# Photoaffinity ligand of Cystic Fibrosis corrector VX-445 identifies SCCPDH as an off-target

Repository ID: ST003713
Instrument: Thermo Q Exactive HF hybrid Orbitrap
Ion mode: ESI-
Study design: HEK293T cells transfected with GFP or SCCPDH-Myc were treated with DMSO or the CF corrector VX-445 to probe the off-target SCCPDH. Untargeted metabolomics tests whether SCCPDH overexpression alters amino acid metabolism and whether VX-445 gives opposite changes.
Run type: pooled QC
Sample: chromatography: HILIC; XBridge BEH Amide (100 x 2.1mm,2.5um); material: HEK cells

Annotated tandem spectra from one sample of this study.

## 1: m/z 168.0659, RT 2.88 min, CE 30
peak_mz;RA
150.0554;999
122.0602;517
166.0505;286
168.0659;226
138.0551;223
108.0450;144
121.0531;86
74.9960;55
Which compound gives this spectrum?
Level 2: pyridoxine | C8H11NO3 | [M-H]- | Cc1ncc(CO)c(CO)c1O. Class: Organoheterocyclic compounds / Pyridines and derivatives.
Peaks:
  m/z 168.0659 precursor
  m/z 150.0554 C8H8NO2- (loss of H2O)
  m/z 138.0551 C7H8NO2- (loss of CH2O)
  m/z 122.0602 C7H8NO- (loss of CH2O2)
  m/z 108.0450 C6H6NO- (loss of C2H4O2)

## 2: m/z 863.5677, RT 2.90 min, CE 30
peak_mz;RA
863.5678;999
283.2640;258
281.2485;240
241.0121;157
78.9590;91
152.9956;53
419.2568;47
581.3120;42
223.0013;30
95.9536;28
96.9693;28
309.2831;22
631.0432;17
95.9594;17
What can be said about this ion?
PI 18:0_18:1, C45H85O13P, [M-H]-; phosphatidylinositol by its class-specific fragments.
Peaks:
  m/z 863.5678 precursor
  m/z 283.2640 C18H35O2-
  m/z 281.2485 C18H33O2-
  m/z 152.9956 C3H6O5P-
  m/z 96.9693 H2O4P-
  m/z 78.9590 O3P-

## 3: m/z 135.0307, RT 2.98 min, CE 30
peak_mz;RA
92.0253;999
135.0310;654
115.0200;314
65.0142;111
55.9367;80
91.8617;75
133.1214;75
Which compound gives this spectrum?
The ion is C5H3N4O-. (p = 0.92).
Peaks:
  m/z 135.0310 precursor
  m/z 92.0253 C4H2N3- (loss of HNCO)
  m/z 65.0142 C3HN2- (loss of C2H2N2O)

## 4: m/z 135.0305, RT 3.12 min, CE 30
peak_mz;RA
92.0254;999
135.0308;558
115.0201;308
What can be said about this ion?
The ion is C5H3N4O-. (p = 0.96).
Peaks:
  m/z 135.0308 precursor
  m/z 92.0254 C4H2N3- (loss of HNCO)

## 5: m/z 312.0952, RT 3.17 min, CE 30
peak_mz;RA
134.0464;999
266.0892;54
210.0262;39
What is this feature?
The ion is C11H14N5O6-. (p = 0.92).
Peaks:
  m/z 266.0892 C10H12N5O4- (loss of CH2O2)

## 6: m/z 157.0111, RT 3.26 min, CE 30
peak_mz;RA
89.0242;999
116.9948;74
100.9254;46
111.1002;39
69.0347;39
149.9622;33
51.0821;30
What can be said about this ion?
Unknown.

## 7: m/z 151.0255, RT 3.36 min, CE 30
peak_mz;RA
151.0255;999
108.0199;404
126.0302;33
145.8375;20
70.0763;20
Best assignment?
Likely formula C5H4N4O2 ([M-H]-, ion C5H3N4O2-). (p = 0.92).
Peaks:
  m/z 151.0255 precursor
  m/z 108.0199 C4H2N3O- (loss of HNCO)
Chance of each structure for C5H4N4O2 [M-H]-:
  Oxypurinol, O=c1nc2[nH][nH]cc-2c(=O)[nH]1 0.38
  not listed 0.62

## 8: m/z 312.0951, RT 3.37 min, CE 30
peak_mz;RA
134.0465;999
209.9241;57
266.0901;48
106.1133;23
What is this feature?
The ion is C11H14N5O6-. (p = 0.92).
Peaks:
  m/z 266.0901 C10H12N5O4- (loss of CH2O2)
